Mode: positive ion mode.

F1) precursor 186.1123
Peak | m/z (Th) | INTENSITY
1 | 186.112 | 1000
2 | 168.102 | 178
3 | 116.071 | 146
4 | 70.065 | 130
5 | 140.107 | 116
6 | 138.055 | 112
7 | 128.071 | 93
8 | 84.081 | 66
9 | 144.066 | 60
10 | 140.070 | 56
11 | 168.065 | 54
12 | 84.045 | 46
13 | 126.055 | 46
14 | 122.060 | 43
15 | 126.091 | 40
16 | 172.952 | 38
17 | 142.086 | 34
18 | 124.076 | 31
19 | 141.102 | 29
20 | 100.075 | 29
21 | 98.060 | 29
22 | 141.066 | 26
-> Ion formula C9H16NO3+; adduct and structure open. RT 20 s.
Peak assignments: 186.112: C9H16NO3+ (precursor) | 168.102: C9H14NO2+ | 144.066: C6H10NO3+ | 142.086: C7H12NO2+ | 140.107: C8H14NO+ | 140.070: C7H10NO2+ | 138.055: C7H8NO2+ | 128.071: C6H10NO2+ | 126.091: C7H12NO+ | 126.055: C6H8NO2+ | 124.076: C7H10NO+ | 122.060: C7H8NO+ | 116.071: C5H10NO2+ | 100.075: C5H10NO+ | 98.060: C5H8NO+ | 84.081: C5H10N+ | 84.045: C4H6NO+ | 70.065: C4H8N+

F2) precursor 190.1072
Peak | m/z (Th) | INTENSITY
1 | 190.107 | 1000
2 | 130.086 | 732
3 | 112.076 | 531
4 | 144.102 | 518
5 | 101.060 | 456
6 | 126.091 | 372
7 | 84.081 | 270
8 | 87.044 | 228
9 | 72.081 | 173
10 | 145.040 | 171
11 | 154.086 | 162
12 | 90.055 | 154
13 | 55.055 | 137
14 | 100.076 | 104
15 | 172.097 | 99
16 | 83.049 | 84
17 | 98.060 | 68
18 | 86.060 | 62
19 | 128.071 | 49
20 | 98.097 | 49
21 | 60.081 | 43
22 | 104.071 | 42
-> Ion formula C8H16NO4+; adduct and structure open. RT 21 s.
Peak assignments: 190.107: C8H16NO4+ (precursor) | 172.097: C8H14NO3+ | 154.086: C8H12NO2+ | 144.102: C7H14NO2+ | 130.086: C6H12NO2+ | 128.071: C6H10NO2+ | 126.091: C7H12NO+ | 112.076: C6H10NO+ | 104.071: C4H10NO2+ | 101.060: C5H9O2+ | 100.076: C5H10NO+ | 98.097: C6H12N+ | 98.060: C5H8NO+ | 90.055: C3H8NO2+ | 87.044: C4H7O2+ | 86.060: C4H8NO+ | 84.081: C5H10N+ | 83.049: C5H7O+ | 72.081: C4H10N+ | 60.081: C3H10N+ | 55.055: C4H7+

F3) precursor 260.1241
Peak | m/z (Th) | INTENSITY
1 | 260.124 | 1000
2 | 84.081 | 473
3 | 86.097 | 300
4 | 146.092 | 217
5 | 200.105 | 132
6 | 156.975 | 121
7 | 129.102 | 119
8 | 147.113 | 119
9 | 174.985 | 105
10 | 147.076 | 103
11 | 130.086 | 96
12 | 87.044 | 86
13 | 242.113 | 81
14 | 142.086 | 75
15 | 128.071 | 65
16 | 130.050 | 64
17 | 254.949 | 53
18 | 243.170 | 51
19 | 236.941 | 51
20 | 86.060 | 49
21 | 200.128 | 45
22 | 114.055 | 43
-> C10H18N3O5+; most likely C10H17N3O5 as [M+H]+. No structure assigned. Class: Carboxylic acids and derivatives. RT 21 s.
Peak assignments: 260.124: C10H18N3O5+ (precursor) | 147.113: C6H15N2O2+ | 147.076: C5H11N2O3+ | 146.092: C5H12N3O2+ | 142.086: C7H12NO2+ | 130.086: C6H12NO2+ | 130.050: C5H8NO3+ | 129.102: C6H13N2O+ | 128.071: C6H10NO2+ | 114.055: C5H8NO2+ | 87.044: C4H7O2+ | 86.097: C5H12N+ | 86.060: C4H8NO+ | 84.081: C5H10N+

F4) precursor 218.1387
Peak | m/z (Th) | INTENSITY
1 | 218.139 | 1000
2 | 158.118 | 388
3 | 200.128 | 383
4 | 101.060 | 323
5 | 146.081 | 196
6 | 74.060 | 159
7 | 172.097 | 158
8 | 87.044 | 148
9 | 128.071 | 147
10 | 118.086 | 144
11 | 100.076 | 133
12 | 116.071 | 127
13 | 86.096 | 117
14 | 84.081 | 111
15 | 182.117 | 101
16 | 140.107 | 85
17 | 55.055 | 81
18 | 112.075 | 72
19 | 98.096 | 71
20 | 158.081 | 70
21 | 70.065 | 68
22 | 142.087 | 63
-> Ion formula C10H20NO4+; adduct and structure open. RT 23 s.
Peak assignments: 218.139: C10H20NO4+ (precursor) | 200.128: C10H18NO3+ | 182.117: C10H16NO2+ | 172.097: C8H14NO3+ | 158.118: C8H16NO2+ | 158.081: C7H12NO3+ | 146.081: C6H12NO3+ | 142.087: C7H12NO2+ | 140.107: C8H14NO+ | 128.071: C6H10NO2+ | 118.086: C5H12NO2+ | 116.071: C5H10NO2+ | 112.075: C6H10NO+ | 101.060: C5H9O2+ | 100.076: C5H10NO+ | 98.096: C6H12N+ | 87.044: C4H7O2+ | 86.096: C5H12N+ | 84.081: C5H10N+ | 74.060: C3H8NO+ | 70.065: C4H8N+ | 55.055: C4H7+

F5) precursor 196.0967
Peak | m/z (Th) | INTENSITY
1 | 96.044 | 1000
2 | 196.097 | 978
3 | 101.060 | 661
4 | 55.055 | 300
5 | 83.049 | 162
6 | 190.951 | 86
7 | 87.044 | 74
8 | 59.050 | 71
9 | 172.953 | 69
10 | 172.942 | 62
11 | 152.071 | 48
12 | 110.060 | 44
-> Ion formula C10H14NO3+; adduct and structure open. RT 23 s.
Possible structures for C10H13NO3 [M+H]+ (probability): 0.07 5-(4-oxo-1-pyridinyl)pentanoic acid, O=C(O)CCCCn1ccc(=O)cc1 | 0.03 O=C([O-])CCCC[n+]1cccc(O)c1 (in silico) | 0.90 not listed
Peak assignments: 196.097: C10H14NO3+ (precursor) | 152.071: C8H10NO2+ | 110.060: C6H8NO+ | 101.060: C5H9O2+ | 96.044: C5H6NO+ | 87.044: C4H7O2+ | 83.049: C5H7O+ | 59.050: C3H7O+ | 55.055: C4H7+

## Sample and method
Organism: Ceratotherium simum simum (southern white rhinoceros)
Acquired on: Q Exactive
Extract: methanol-water (1:1)
Material: feces
Sex: female
Health: healthy
Method: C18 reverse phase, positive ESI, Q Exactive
Setting: zoo
Latitude and longitude as deposited: 32.88 N, 117.23 W
Title: SD Zoo - Rhino fecal samples 2019
